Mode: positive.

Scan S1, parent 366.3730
+++ (15-50%) | 331.3364 [C24H43+ loss of H2O + NH3]	349.3471 [C24H45O+ loss of NH3]	97.1010 [C7H13+]	135.1170 [C10H15+]	111.1168 [C8H15+]	149.1327 [C11H17+]	95.0854 [C7H11+]	114.0913 [C6H12NO+]	109.1012 [C8H13+]
++++ (50-100%) | 366.3734 [C24H48NO+ precursor]
Likely formula C24H47NO ([M+H]+, ion C24H48NO+). Elutes at 2802 s.

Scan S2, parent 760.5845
++ (4-15%) | 280.9726	431.1637	282.0066	504.2498	283.0289	619.7044	742.6945
+++ (15-50%) | 505.1741
++++ (50-100%) | 183.9766	575.6477 [C41H83+]
The ion is C42H83NO8P+. Elutes at 2844 s.

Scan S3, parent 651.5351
+++ (15-50%) | 95.0853 [C7H11+]	91.0540 [C7H7+]	131.0856 [C10H11+]	119.0856 [C9H11+]	109.1011 [C8H13+]	93.0697 [C7H9+]	105.0698 [C8H9+]	145.1013 [C11H13+]	117.0698 [C9H9+]
++++ (50-100%) | 651.5344 [C43H71O4+ precursor]
Likely formula C43H72O5 ([M+H-H2O]+, ion C43H71O4+). Elutes at 2943 s.

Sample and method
Sample origin: Homo sapiens
Instrument: LTQ Orbitrap Velos
Preparation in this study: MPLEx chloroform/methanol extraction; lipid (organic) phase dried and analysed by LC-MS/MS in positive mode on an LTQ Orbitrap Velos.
Study design: Human Calu-3 2B4 lung cells were mock-treated or infected with MERS-CoV variants (icMERS, RFP-reporter, and deletion mutants delta16, delta35, delta4b) and sampled over a time course. Lipid extracts were analysed to study the host lipidome response to infection.
Time: 18 hours
Material: Calu-3 2B4 cells
Method: lipidomics, positive mode
Treatment: MERS-CoV delta16 mutant infection
Title: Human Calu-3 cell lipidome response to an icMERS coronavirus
